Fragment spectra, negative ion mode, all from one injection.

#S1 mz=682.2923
61.9883;100, 277.1810;4, 293.1754;8 C17H25O4-, 619.2962;6
-> Level 4: C29H48NO17-. CE 27.5.

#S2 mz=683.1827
81.0342;7 C5H5O-, 119.0502;9 C8H7O-, 123.0453;13 C7H7O2-, 125.0245;11 C6H5O3-, 137.0607;7 C8H9O2-, 139.0402;8 C7H7O3-, 165.0555;7 C9H9O3-, 167.0349;26 C8H7O4-, 179.0351;7 C9H7O4-, 209.0454;26 C10H9O5-, 239.0562;8 C11H11O6-, 315.0871;17 C17H15O6-, 357.0977;100 C19H17O7-, 358.1005;7, 387.1085;75 C20H19O8-, 417.1192;22 C21H21O9-, 477.1401;25 C23H25O11-, 519.1511;7 C25H27O12-
-> Ion C30H35O18-, likely [M-H]- of C30H36O18; structure open. CE 27.5.

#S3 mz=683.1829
59.0136;4, 71.0137;3, 85.0294;3, 108.0217;69 C6H4O2-•, 109.0296;24 C6H5O2-, 113.0245;2, 121.0296;24 C7H5O2-, 125.0243;3, 152.0115;100 C7H4O4-•, 153.0197;4 C7H5O4-, 163.0401;3, 169.0141;2, 561.1467;14 C23H29O16-, 639.2499;2, 683.1824;91 precursor
-> Ion C30H35O18-, likely [M-H]- of C30H36O18; structure open. CE 27.5.

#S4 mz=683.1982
125.0248;2, 164.0115;8, 178.9987;3, 190.0273;3, 192.0064;100, 193.0137;9 C9H5O5-, 194.0220;3, 205.0139;2, 206.0219;3, 207.0298;63 C10H7O5-, 234.0169;10 C11H6O6-•, 249.0402;10 C12H9O6-, 309.0616;8 C14H13O8-, 327.0718;5 C14H15O9-, 653.1871;13 C33H33O14-
-> Best ion formula, uncertain: C34H35O15-. CE 27.5.

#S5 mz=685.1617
59.0138;11 C2H3O2-, 71.0137;3, 121.0296;3, 123.0089;9, 124.0166;91 C6H4O3-•, 125.0247;15 C6H5O3-, 126.0278;2, 138.0320;3, 139.0401;100 C7H7O3-, 167.0349;3, 169.0143;11 C7H5O5-, 177.0192;11 C9H5O4-, 181.0506;2, 203.0559;5 C8H11O6-, 223.0612;2, 283.0825;4 C13H15O7-, 297.0620;4, 343.1035;11 C15H19O9-
-> Best ion formula, uncertain: C29H33O19-. CE 27.5.

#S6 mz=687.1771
59.0138;15 C2H3O2-, 71.0139;9 C3H3O2-, 123.0087;8, 125.0245;8 C6H5O3-, 138.0325;8, 153.0555;8 C8H9O3-, 182.0219;16 C8H6O5-•, 190.0266;8, 192.0064;84, 193.0139;25 C9H5O5-, 194.0220;20 C9H6O5-•, 197.0455;39 C9H9O5-, 207.0297;40 C10H7O5-, 234.0166;29 C11H6O6-•, 249.0406;14 C12H9O6-, 312.0482;20 C13H12O9-•, 327.0721;100 C14H15O9-, 359.0977;47 C15H19O10-
-> Composition C29H35O19-; not identified further. CE 27.5.

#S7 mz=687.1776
123.0089;14, 138.0323;21 C7H6O3-•, 153.0557;8 C8H9O3-, 166.9983;5, 182.0221;23 C8H6O5-•, 190.0267;5, 192.0063;65, 193.0139;14 C9H5O5-, 194.0219;9, 197.0455;58 C9H9O5-, 206.0221;3, 207.0297;39 C10H7O5-, 222.0164;5, 234.0169;19 C11H6O6-•, 249.0401;9 C12H9O6-, 312.0482;14 C13H12O9-•, 327.0720;100 C14H15O9-, 359.0977;15 C15H19O10-
-> Composition C29H35O19-; not identified further. CE 27.5.

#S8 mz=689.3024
59.0138;9 C2H3O2-, 122.0375;12 C7H6O2-•, 123.0453;10 C7H7O2-, 125.0243;5 C6H5O3-, 138.0323;19 C7H6O3-•, 148.0531;4, 151.0398;9 C8H7O3-, 165.0554;6 C9H9O3-, 285.1859;11 C19H25O2-, 303.1954;9, 311.1649;4 C20H23O3-, 329.1757;9 C20H25O4-, 347.1861;54 C20H27O5-, 364.1890;19 C20H28O6-•, 365.1965;75 C20H29O6-, 509.2383;4 C26H37O10-, 527.2498;48 C26H39O11-, 689.3024;100 precursor
-> Ion C32H49O16-, likely [M-H]- of C32H50O16; structure open. CE 27.5.

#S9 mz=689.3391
59.0138;10 C2H3O2-, 71.0138;46 C3H3O2-, 83.0503;5 C5H7O-, 101.0243;5 C4H5O3-, 109.0658;8 C7H9O-, 163.1131;9 C11H15O-, 171.1027;29 C9H15O3-, 181.1238;4, 197.1183;6 C11H17O3-, 201.1132;15 C10H17O4-, 207.1026;23 C12H15O3-, 209.1183;100 C12H17O3-, 210.1221;4, 225.1132;27 C12H17O4-, 227.1288;14 C12H19O4-, 253.0929;11 C9H17O8-, 461.2045;6 C21H33O11-, 689.3364;11 precursor
-> Best ion formula, uncertain: C33H53O15-. CE 27.5.

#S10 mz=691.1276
96.9602;9, 125.0242;5 C6H5O3-, 164.0118;3, 190.0270;4, 192.0064;59, 193.0137;12 C9H5O5-, 194.0223;13 C9H6O5-•, 205.0145;2, 206.0227;3, 207.0298;38 C10H7O5-, 222.0167;4, 234.0170;15 C11H6O6-•, 237.0403;3, 249.0406;8 C12H9O6-, 312.0486;14 C13H12O9-•, 327.0721;100 C14H15O9-, 328.0756;4, 363.0489;9 C14H16ClO9-
-> Ion C28H32ClO18-, likely [M+Cl]- of C28H32O18; structure open. CE 27.5.

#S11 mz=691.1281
59.0138;5 C2H3O2-, 125.0244;5 C6H5O3-, 138.0318;4, 179.0713;31 C10H11O3-, 192.0063;53, 193.0140;12 C9H5O5-, 194.0224;10 C9H6O5-•, 206.0217;3, 207.0297;35 C10H7O5-, 222.0167;5, 223.0610;16 C11H11O5-, 234.0170;17 C11H6O6-•, 249.0411;9 C12H9O6-, 312.0487;11 C13H12O9-•, 327.0719;100 C14H15O9-, 328.0742;4, 363.0490;9 C14H16ClO9-, 385.1128;23
-> Ion C28H32ClO18-, likely [M+Cl]- of C28H32O18; structure open. CE 27.5.

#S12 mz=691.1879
96.9598;5, 124.0164;6, 125.0246;14 C6H5O3-, 137.0243;9 C7H5O3-, 138.0323;15 C7H6O3-•, 161.0609;5 C10H9O2-, 163.0396;4 C9H7O3-, 179.0713;100 C10H11O3-, 192.0064;27, 193.0143;7 C9H5O5-, 207.0297;15 C10H7O5-, 223.0610;55 C11H11O5-, 234.0169;7, 249.0407;5 C12H9O6-, 305.0666;12 C15H13O7-, 312.0482;6, 327.0719;38 C14H15O9-, 385.1138;76 C17H21O10-
-> Best ion formula, uncertain: C32H35O17-. CE 27.5.

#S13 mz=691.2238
97.0295;6 C5H5O2-, 109.0295;23 C6H5O2-, 123.0452;15 C7H7O2-, 125.0245;26 C6H5O3-, 137.0245;9 C7H5O3-, 139.0400;4, 151.0401;9 C8H7O3-, 161.0607;5 C10H9O2-, 165.0194;4 C8H5O4-, 167.0348;5 C8H7O4-, 177.0193;5 C9H5O4-, 179.0348;6 C9H7O4-, 187.0399;4 C11H7O3-, 203.0713;13 C12H11O3-, 205.0505;9 C11H9O4-, 221.0816;4, 245.0819;18 C14H13O4-, 289.0718;100 C15H13O6-
-> Best formula C33H40O16 as [M-H]-; not identified further. CE 27.5.

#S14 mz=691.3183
59.0137;5 C2H3O2-, 71.0138;4, 125.0244;16 C6H5O3-, 167.0352;5 C8H7O4-, 177.0193;9 C9H5O4-, 247.1337;7 C15H19O3-, 249.1495;36 C15H21O3-, 287.2015;17 C19H27O2-, 305.2119;34 C19H29O3-, 307.1920;4 C18H27O4-, 321.2066;5 C19H29O4-, 323.2232;10 C19H31O4-, 349.2016;47 C20H29O5-, 350.2044;5, 367.2123;100 C20H31O6-, 368.2165;6, 529.2660;24 C26H41O11-, 691.3182;91 precursor
-> Composition C32H51O16-; not identified further. CE 27.5.

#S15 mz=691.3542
59.0138;4, 83.0502;5 C5H7O-, 101.0243;2, 163.1127;3, 201.1132;23 C10H17O4-, 209.1182;100 C12H17O3-, 210.1216;4, 227.1289;16 C12H19O4-, 235.0822;2, 253.0929;8 C9H17O8-, 445.2079;3
-> Best ion formula, uncertain: C33H55O15-. CE 27.5.

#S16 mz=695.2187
59.0138;42 C2H3O2-, 71.0138;33 C3H3O2-, 89.0244;40 C3H5O3-, 101.0245;23 C4H5O3-, 113.0245;17 C5H5O3-, 119.0350;15 C4H7O4-, 161.0455;19 C6H9O5-, 179.0560;73 C6H11O6-, 221.0665;42 C8H13O7-, 251.0710;32 C16H11O3-, 263.0755;41, 279.0660;43 C17H11O4-, 294.0894;13 C18H14O4-•, 295.0611;18 C17H11O5-, 322.0843;15 C19H14O5-•, 323.0559;44 C18H11O6-, 338.0794;35 C19H14O6-•, 353.1027;100 C20H17O6-
-> Best ion formula, uncertain: C32H39O17-. CE 27.5.

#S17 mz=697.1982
125.0246;4, 164.0115;3, 166.0271;4, 190.0268;6, 192.0064;67, 193.0140;18 C9H5O5-, 194.0218;14 C9H6O5-•, 205.0143;5, 206.0222;4, 207.0298;35 C10H7O5-, 207.0638;4, 222.0173;6, 234.0168;24 C11H6O6-•, 237.0401;4, 249.0403;10 C12H9O6-, 312.0486;16 C13H12O9-•, 327.0719;100 C14H15O9-, 328.0746;4
-> Best ion formula, uncertain: C31H37O18-. CE 27.5.

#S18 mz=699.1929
136.0166;2, 150.0323;9, 160.0168;3, 161.0244;2, 164.0115;9, 165.0557;7 C9H9O3-, 175.0401;4 C10H7O3-, 178.9987;3, 192.0064;100, 193.0135;8 C9H5O5-, 194.0218;2, 195.0660;3, 207.0298;54 C10H7O5-, 234.0168;6, 249.0403;5 C12H9O6-, 309.0615;3, 503.1194;20 C24H23O12-, 699.1895;6 precursor
-> Best ion formula, uncertain: C34H35O16-. CE 27.5.

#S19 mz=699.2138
59.0138;19 C2H3O2-, 71.0137;20 C3H3O2-, 75.0087;18 C2H3O3-, 85.0294;22 C4H5O2-, 99.0088;12 C4H3O3-, 113.0244;23 C5H5O3-, 125.0244;16 C6H5O3-, 137.0245;13 C7H5O3-, 149.0244;24 C8H5O3-, 164.0479;21 C9H8O3-•, 165.0192;47 C8H5O4-, 180.0429;30 C9H8O4-•, 195.0662;28 C10H11O4-, 223.0611;19 C11H11O5-, 249.0616;35 C9H13O8-, 472.1211;13 C20H24O13-•, 473.1277;14, 699.2134;100 precursor
-> Ion C31H39O18-, likely [M-H]- of C31H40O18; structure open. CE 27.5.

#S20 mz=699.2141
109.0294;28 C6H5O2-, 125.0244;14 C6H5O3-, 138.0326;10 C7H6O3-•, 152.0118;9, 153.0193;57 C7H5O4-, 165.0556;9 C9H9O3-, 177.0920;35 C11H13O2-, 193.0868;9 C11H13O3-, 195.0298;35 C9H7O5-, 221.0820;22 C12H13O4-, 238.0845;50 C12H14O5-•, 239.0922;72 C12H15O5-, 255.0511;58 C11H11O7-, 297.0613;19 C13H13O8-, 401.1440;9, 537.1611;100 C25H29O13-, 538.1624;8, 699.2138;95 precursor
-> Ion C31H39O18-, likely [M-H]- of C31H40O18; structure open. CE 27.5.

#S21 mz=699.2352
57.0345;2, 95.0502;9 C6H7O-, 105.0710;4, 109.0659;2, 133.0142;3, 149.0607;50 C9H9O2-, 151.0764;100 C9H11O2-, 160.0523;4, 173.0605;4, 175.0763;45 C11H11O2-, 177.0558;2, 187.0764;3, 193.0868;5 C11H13O3-, 195.0661;41 C10H11O4-, 219.0664;4 C12H11O4-, 237.0766;52 C12H13O5-, 267.0867;9 C13H15O6-, 357.1187;79 C16H21O9-
-> Best ion formula, uncertain: C28H43O20-. CE 27.5.

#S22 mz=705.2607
59.0138;100 C2H3O2-, 69.0866;4, 71.0137;23 C3H3O2-, 73.0294;11 C3H5O2-, 83.0141;4, 85.0294;9 C4H5O2-, 89.0244;12 C3H5O3-, 101.0244;15 C4H5O3-, 113.0245;20 C5H5O3-, 119.0351;5 C4H7O4-, 143.0350;4, 161.0453;11 C6H9O5-, 179.0562;5 C6H11O6-, 497.2398;7 C25H37O10-, 515.2497;22 C25H39O11-, 533.2608;5 C25H41O12-, 557.2592;11 C27H41O12-, 575.2705;10 C27H43O13-
-> Composition C31H45O18-; not identified further. CE 27.5.

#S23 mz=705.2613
59.0138;100 C2H3O2-, 71.0138;22 C3H3O2-, 73.0294;10 C3H5O2-, 83.0139;3, 85.0294;6 C4H5O2-, 89.0244;9 C3H5O3-, 101.0244;12 C4H5O3-, 113.0244;19 C5H5O3-, 119.0348;4, 125.0245;3, 143.0349;3, 161.0453;10 C6H9O5-, 179.0562;3, 497.2381;8 C25H37O10-, 515.2494;11 C25H39O11-, 533.2583;3, 557.2597;8 C27H41O12-, 575.2704;6 C27H43O13-
-> Composition C31H45O18-; not identified further. CE 27.5.

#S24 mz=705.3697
59.0138;2, 71.0138;2, 83.0502;4 C5H7O-, 163.1128;3, 171.1027;2, 209.1181;100 C12H17O3-, 210.1217;4, 227.1287;14 C12H19O4-, 235.0823;2, 253.0926;5 C9H17O8-
-> Best ion formula, uncertain: C34H57O15-. CE 27.5.

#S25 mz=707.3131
59.0138;100 C2H3O2-, 71.0138;8 C3H3O2-, 73.0295;4 C3H5O2-, 85.0295;5 C4H5O2-, 101.0244;10 C4H5O3-, 113.0244;4 C5H5O3-, 125.0245;5 C6H5O3-, 153.0924;2, 161.0453;5 C6H9O5-, 169.0142;7 C7H5O5-, 235.1186;18 C10H19O6-, 277.1293;12 C12H21O7-, 385.1855;2
-> Best ion formula, uncertain: C32H51O17-. CE 27.5.

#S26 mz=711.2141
59.0138;100 C2H3O2-, 71.0138;2, 101.0244;3, 269.1028;4, 311.1135;5 C15H19O7-
-> Ion C32H39O18-, likely [M+HCOO]- of C31H38O16; structure open. CE 27.5.

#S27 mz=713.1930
59.0138;17 C2H3O2-, 71.0138;12 C3H3O2-, 75.0087;10 C2H3O3-, 85.0295;12 C4H5O2-, 89.0244;6 C3H5O3-, 99.0088;7 C4H3O3-, 113.0244;15 C5H5O3-, 137.0244;14 C7H5O3-, 151.0400;25 C8H7O3-, 163.0763;10 C10H11O2-, 177.0919;14 C11H13O2-, 191.0349;18 C10H7O4-, 221.0812;6 C12H13O4-, 239.0923;21 C12H15O5-, 249.0614;33 C9H13O8-, 311.0770;6 C14H15O8-, 401.1078;100 C17H21O11-, 401.1460;17 C18H25O10-
-> Composition C31H37O19-; not identified further. CE 27.5.

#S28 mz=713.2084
59.0138;4 C2H3O2-, 71.0138;6 C3H3O2-, 109.0294;8 C6H5O2-, 125.0244;15 C6H5O3-, 153.0194;21 C7H5O4-, 161.0246;5 C9H5O3-, 171.1027;5 C9H15O3-, 191.1078;8 C12H15O2-, 199.0976;18 C10H15O4-, 207.1030;4, 225.1133;3, 235.0974;5 C13H15O4-, 253.1078;6 C13H17O5-, 271.1186;100 C13H19O6-, 272.1220;2, 287.0562;3, 441.0836;4, 551.2136;3
-> Best ion formula, uncertain: C35H37O16-. CE 27.5.

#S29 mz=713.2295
71.0137;3, 101.0246;2, 103.0554;6 C8H7-, 147.0452;8 C9H7O2-, 149.0607;5 C9H9O2-, 161.0606;4, 162.0322;3, 163.0401;4, 165.0555;3, 189.0556;5 C11H9O3-, 191.0349;100 C10H7O4-, 192.0383;3, 193.0504;10 C10H9O4-, 221.0452;3, 233.0454;11 C12H9O5-, 269.1025;4, 311.0773;45 C14H15O8-, 401.1491;7
-> Composition C32H41O18-; not identified further. CE 27.5.

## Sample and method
Organism listed for the study: Ardisia japonica
MS platform: Q Exactive
Dataset: Reference metabolome of Ardisia japonica, several tissues, redundant spectra removed
